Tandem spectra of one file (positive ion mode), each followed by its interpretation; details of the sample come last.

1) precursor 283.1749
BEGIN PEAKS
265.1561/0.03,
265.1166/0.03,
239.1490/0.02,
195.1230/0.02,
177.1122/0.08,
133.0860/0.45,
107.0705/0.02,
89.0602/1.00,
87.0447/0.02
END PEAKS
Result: Neutral losses: C4H8O2 (C4H8O2) to 195.1230. C12H26O7, seen as [M+H]+. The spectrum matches Hexaethylene glycol, OCCOCCOCCOCCOCCOCCO (MSI level 2). Belongs to Organic oxygen compounds / Organooxygen compounds. RT = 2.9 min

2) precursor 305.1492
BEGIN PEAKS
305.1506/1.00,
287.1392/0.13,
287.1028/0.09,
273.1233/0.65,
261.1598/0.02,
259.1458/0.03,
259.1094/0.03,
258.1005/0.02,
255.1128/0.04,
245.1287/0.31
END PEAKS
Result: Assigned ions: 273.1233 C15H17N2O3+, 245.1287 C14H17N2O2+. Composition C16H21N2O4+; not identified further. Confidence 1.00. RT = 3.3 min

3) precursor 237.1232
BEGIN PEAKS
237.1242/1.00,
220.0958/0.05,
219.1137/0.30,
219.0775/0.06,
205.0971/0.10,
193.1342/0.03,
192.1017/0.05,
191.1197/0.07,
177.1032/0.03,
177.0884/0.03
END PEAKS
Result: Fragment formulas: 219.1137 C12H15N2O2+, 205.0971 C11H13N2O2+, 193.1342 C11H17N2O+, 192.1017 C11H14NO2+. Composition C12H17N2O3+; not identified further. Confidence 1.00. RT = 2.4 min

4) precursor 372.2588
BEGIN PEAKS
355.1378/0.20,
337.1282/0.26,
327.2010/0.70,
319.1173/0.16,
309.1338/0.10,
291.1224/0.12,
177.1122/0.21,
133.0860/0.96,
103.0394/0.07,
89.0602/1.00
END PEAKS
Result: Assigned ions: 327.2010 C14H31O8+, 177.1122 C8H17O4+, 103.0394 C4H7O3+, 89.0602 C4H9O2+. Ion C16H38NO8+, likely [M+NH4]+ of C16H34O8; structure open. Likely class: Organooxygen compounds. Confidence 0.93. RT = 3.3 min.
Candidates for C16H34O8 [M+NH4]+, with the chance of each: CCOCCOCCOCCOCCOCCOCCOCCO: 0.20; not listed: 0.80

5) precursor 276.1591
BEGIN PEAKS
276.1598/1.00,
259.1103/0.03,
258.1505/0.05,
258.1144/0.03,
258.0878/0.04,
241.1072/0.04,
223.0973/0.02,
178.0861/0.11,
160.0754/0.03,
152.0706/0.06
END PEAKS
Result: Composition C16H22NO3+; not identified further. Confidence 0.99. RT = 3.5 min

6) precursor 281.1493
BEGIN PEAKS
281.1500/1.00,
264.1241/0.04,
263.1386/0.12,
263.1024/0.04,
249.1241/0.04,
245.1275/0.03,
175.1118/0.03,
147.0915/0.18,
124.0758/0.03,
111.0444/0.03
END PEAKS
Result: Composition C14H21N2O4+; not identified further. Confidence 0.93. RT = 3.0 min

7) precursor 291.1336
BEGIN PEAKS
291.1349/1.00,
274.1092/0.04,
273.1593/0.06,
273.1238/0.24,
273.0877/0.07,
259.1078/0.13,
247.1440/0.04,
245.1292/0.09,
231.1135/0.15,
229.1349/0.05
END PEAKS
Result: Composition C15H19N2O4+; not identified further. Confidence 1.00. RT = 3.1 min

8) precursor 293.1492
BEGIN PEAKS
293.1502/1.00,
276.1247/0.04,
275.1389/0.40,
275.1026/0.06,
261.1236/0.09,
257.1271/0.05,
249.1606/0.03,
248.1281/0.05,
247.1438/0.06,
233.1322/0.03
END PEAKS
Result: Fragments: 275.1389 C15H19N2O3+, 261.1236 C14H17N2O3+, 247.1438 C14H19N2O2+. Composition C15H21N2O4+; not identified further. Confidence 1.00. RT = 3.5 min

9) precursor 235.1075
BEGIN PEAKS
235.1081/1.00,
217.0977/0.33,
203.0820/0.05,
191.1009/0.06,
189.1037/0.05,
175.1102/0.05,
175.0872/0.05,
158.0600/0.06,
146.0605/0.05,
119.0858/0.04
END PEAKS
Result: Composition C12H15N2O3+; not identified further. Confidence 1.00. RT = 1.9 min

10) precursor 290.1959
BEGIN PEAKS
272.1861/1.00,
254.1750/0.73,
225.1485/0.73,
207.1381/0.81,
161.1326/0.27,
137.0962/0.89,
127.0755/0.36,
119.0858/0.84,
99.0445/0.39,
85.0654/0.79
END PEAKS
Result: Composition C14H28NO5+; not identified further. Confidence 0.99. RT = 2.4 min

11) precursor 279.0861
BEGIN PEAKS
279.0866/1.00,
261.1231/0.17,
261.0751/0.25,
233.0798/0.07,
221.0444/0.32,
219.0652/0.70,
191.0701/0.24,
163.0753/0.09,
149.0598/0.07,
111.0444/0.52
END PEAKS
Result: Composition C14H15O6+; not identified further. Confidence 1.00. RT = 2.9 min

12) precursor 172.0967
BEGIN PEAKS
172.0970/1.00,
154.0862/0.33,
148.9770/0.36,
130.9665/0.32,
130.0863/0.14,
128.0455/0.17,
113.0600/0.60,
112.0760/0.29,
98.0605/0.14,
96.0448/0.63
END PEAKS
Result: Fragment formulas: 154.0862 C8H12NO2+, 130.0863 C6H12NO2+, 113.0600 C6H9O2+, 112.0760 C6H10NO+, 98.0605 C5H8NO+, 96.0448 C5H6NO+. Composition C8H14NO3+; not identified further. Confidence 0.99. RT = 2.1 min

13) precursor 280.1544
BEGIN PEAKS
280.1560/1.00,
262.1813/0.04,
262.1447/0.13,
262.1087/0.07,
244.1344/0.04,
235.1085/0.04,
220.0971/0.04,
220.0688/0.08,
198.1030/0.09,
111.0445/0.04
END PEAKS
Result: Composition C15H22NO4+; not identified further. Confidence 0.97. RT = 2.7 min

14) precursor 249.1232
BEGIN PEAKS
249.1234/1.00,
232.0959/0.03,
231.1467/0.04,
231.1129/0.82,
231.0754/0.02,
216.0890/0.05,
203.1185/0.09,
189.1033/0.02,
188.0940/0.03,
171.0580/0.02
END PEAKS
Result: Fragment formulas: 231.1129 C13H15N2O2+, 203.1185 C12H15N2O+. Composition C13H17N2O3+; not identified further. Confidence 1.00. RT = 2.7 min

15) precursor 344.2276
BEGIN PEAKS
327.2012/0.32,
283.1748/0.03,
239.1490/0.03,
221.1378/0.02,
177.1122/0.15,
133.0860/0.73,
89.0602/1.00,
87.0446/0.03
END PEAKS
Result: Best structure, with high confidence: heptaethylene glycol, OCCOCCOCCOCCOCCOCCOCCO (C14H30O8, [M+NH4]+). Likely class: Organooxygen compounds. Confidence 0.96. RT = 3.1 min.
Candidates for C14H30O8 [M+NH4]+, with the chance of each: heptaethylene glycol, OCCOCCOCCOCCOCCOCCOCCO: 0.96; not listed: 0.04

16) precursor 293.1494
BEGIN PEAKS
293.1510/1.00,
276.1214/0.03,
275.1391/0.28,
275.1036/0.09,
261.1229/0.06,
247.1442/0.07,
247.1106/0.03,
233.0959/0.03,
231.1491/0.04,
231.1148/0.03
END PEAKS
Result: Main product ions: 275.1391 C15H19N2O3+, 261.1229 C14H17N2O3+, 247.1442 C14H19N2O2+, 231.1491 C14H19N2O+. Composition C15H21N2O4+; not identified further. Confidence 1.00. RT = 2.5 min

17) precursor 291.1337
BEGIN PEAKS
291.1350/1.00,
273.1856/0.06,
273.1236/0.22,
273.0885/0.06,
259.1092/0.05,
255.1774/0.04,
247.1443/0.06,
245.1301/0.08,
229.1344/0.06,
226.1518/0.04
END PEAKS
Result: Composition C15H19N2O4+; not identified further. Confidence 0.97. RT = 2.5 min

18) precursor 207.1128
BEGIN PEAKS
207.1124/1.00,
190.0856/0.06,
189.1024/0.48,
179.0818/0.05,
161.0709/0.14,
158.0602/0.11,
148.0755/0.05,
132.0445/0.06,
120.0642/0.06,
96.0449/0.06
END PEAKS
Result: Ion C11H15N2O2+, likely [M+H]+ of C11H14N2O2; structure open. Confidence 0.75. RT = 2.0 min

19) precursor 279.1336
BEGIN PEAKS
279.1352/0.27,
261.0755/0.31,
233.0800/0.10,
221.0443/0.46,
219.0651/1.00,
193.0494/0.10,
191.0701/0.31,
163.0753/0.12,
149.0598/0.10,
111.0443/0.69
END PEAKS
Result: Peaks explained: 233.0800 C13H13O4+, 219.0651 C12H11O4+, 191.0701 C11H11O3+, 163.0753 C10H11O2+, 149.0598 C9H9O2+, 111.0443 C6H7O2+. Composition C14H19N2O4+; not identified further. Confidence 0.97. RT = 3.0 min

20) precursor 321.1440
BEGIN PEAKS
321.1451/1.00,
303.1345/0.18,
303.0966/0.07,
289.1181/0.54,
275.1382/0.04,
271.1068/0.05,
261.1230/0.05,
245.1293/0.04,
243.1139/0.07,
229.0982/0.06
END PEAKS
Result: Composition C16H21N2O5+; not identified further. Confidence 1.00. RT = 3.0 min

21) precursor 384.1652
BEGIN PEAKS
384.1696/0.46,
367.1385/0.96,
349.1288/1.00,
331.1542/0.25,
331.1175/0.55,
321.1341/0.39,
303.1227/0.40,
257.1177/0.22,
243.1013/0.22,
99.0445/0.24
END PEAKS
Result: Fragment formulas: 367.1385 C18H23O8+, 349.1288 C18H21O7+, 331.1175 C18H19O6+, 321.1341 C17H21O6+, 303.1227 C17H19O5+, 99.0445 C5H7O2+. Composition C18H26NO8+; not identified further. Confidence 1.00. RT = 3.2 min

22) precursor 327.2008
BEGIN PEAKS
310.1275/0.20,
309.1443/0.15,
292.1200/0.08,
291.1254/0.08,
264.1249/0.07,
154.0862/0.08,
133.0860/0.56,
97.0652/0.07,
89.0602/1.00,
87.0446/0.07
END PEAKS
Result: Best structure, with high confidence: heptaethylene glycol, OCCOCCOCCOCCOCCOCCOCCO (C14H30O8, [M+H]+). Likely class: Organooxygen compounds. Confidence 1.00. RT = 3.0 min.
Candidates for C14H30O8 [M+H]+, with the chance of each: heptaethylene glycol, OCCOCCOCCOCCOCCOCCOCCO: 1.00; not listed: 0.00

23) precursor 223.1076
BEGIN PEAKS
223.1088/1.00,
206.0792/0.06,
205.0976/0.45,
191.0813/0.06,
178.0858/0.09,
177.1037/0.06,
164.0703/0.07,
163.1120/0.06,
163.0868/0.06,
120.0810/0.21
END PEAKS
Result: Ion C11H15N2O3+, likely [M+H]+ of C11H14N2O3; structure open. Confidence 0.72. RT = 1.9 min

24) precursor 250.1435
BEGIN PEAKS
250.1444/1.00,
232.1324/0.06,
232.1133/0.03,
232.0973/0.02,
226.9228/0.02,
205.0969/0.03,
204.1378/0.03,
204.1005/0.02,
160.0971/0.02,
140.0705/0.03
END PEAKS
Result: Composition C14H20NO3+; not identified further. Confidence 0.97. RT = 2.1 min

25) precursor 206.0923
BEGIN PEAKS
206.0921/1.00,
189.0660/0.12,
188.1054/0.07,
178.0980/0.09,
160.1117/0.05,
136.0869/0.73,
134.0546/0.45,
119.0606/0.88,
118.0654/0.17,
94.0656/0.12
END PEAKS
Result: Fragment formulas: 136.0869 C7H10N3+, 119.0606 C7H7N2+. Composition C10H12N3O2+; not identified further. Confidence 0.99. RT = 2.1 min

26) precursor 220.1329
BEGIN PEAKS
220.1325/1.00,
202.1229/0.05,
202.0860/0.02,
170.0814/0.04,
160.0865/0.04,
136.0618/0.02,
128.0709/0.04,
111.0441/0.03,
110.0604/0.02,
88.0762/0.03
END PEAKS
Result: Assigned ions: 202.1229 C13H16NO+, 128.0709 C6H10NO2+, 88.0762 C4H10NO+. Composition C13H18NO2+; not identified further. Confidence 0.94. RT = 2.0 min

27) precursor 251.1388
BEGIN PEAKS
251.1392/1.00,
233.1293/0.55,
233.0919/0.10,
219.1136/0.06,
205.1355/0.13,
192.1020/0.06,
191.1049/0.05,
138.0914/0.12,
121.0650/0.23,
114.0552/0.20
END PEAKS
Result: Fragment formulas: 233.1293 C13H17N2O2+, 121.0650 C8H9O+, 114.0552 C5H8NO2+. Composition C13H19N2O3+; not identified further. Confidence 0.99. RT = 3.3 min

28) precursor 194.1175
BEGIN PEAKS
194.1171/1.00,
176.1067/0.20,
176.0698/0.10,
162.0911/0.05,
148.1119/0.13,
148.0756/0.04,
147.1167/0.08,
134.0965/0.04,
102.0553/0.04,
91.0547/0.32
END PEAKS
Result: Ion C11H16NO2+, likely [M+H]+ of C11H15NO2; structure open. Confidence 0.84. RT = 2.0 min

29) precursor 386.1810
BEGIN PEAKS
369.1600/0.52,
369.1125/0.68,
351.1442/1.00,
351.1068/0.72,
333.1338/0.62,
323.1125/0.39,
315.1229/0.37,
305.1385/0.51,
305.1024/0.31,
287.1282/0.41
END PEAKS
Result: Ion C18H28NO8+, likely [M+NH4]+ of C18H24O8; structure open. Confidence 0.91. RT = 3.2 min

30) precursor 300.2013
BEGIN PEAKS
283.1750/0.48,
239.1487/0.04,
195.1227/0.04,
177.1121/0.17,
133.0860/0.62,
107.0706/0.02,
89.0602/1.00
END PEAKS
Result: Best structure, with high confidence: Hexaethylene glycol, OCCOCCOCCOCCOCCOCCO (C12H26O7, [M+NH4]+). Likely class: Organooxygen compounds. Confidence 0.95. RT = 2.9 min.
Candidates for C12H26O7 [M+NH4]+, with the chance of each: Hexaethylene glycol, OCCOCCOCCOCCOCCOCCO: 0.95; not listed: 0.05

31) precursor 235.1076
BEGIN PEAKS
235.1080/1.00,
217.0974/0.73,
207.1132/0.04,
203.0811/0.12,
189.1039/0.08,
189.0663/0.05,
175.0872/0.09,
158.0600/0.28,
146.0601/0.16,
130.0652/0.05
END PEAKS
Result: Fragments: 217.0974 C12H13N2O2+, 203.0811 C11H11N2O2+, 158.0600 C10H8NO+, 146.0601 C9H8NO+. Composition C12H15N2O3+; not identified further. Confidence 1.00. RT = 2.3 min

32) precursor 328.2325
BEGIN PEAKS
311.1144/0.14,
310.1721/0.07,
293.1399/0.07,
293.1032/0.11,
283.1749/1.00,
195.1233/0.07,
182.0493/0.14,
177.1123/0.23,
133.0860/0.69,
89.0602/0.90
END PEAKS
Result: Ion C14H34NO7+, likely [M+NH4]+ of C14H30O7; structure open. Likely class: Organooxygen compounds. Confidence 0.95. RT = 2.9 min

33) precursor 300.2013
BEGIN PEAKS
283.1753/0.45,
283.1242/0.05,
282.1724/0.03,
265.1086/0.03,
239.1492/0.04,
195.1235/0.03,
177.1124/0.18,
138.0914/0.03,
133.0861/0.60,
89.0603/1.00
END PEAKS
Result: Best structure, with high confidence: Hexaethylene glycol, OCCOCCOCCOCCOCCOCCO (C12H26O7, [M+NH4]+). Likely class: Organooxygen compounds. Confidence 0.93. RT = 2.4 min.
Candidates for C12H26O7 [M+NH4]+, with the chance of each: Hexaethylene glycol, OCCOCCOCCOCCOCCOCCO: 0.93; not listed: 0.07

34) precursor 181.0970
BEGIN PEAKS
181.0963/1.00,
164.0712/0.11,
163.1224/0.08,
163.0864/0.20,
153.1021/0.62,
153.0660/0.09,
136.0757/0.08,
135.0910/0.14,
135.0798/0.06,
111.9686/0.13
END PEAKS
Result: Composition C9H13N2O2+; not identified further. Confidence 1.00. RT = 2.1 min

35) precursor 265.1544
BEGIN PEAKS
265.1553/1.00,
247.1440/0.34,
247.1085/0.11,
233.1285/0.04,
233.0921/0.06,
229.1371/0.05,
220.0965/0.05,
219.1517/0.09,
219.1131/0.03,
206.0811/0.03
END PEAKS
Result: Composition C14H21N2O3+; not identified further. Confidence 0.95. RT = 3.2 min

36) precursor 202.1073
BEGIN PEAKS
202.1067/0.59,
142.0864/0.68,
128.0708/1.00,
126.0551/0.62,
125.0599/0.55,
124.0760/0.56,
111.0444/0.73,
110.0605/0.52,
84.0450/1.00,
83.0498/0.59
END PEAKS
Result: Fragment formulas: 142.0864 C7H12NO2+, 128.0708 C6H10NO2+, 126.0551 C6H8NO2+, 111.0444 C6H7O2+, 84.0450 C4H6NO+, 83.0498 C5H7O+. Composition C9H16NO4+; not identified further. Confidence 1.00. RT = 2.2 min

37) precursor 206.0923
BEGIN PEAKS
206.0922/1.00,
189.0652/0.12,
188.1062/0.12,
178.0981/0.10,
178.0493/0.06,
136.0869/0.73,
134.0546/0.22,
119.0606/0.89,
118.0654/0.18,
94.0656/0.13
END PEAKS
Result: Composition C10H12N3O2+; not identified further. Confidence 0.99. RT = 2.5 min

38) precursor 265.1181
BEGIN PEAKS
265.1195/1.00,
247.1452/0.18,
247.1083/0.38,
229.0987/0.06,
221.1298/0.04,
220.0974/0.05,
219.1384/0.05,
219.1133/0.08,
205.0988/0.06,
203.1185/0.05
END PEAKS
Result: Main product ions: 247.1083 C13H15N2O3+, 220.0974 C12H14NO3+, 219.1133 C12H15N2O2+, 203.1185 C12H15N2O+. Composition C13H17N2O4+; not identified further. Confidence 0.99. RT = 2.2 min

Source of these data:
Source given for the study: environmental samples
Instrument: Q Exactive
Preparation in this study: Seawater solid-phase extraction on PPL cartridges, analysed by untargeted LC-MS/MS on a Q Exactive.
Material: coastal sea water DOM
Extract: PPL solid-phase extraction
Title: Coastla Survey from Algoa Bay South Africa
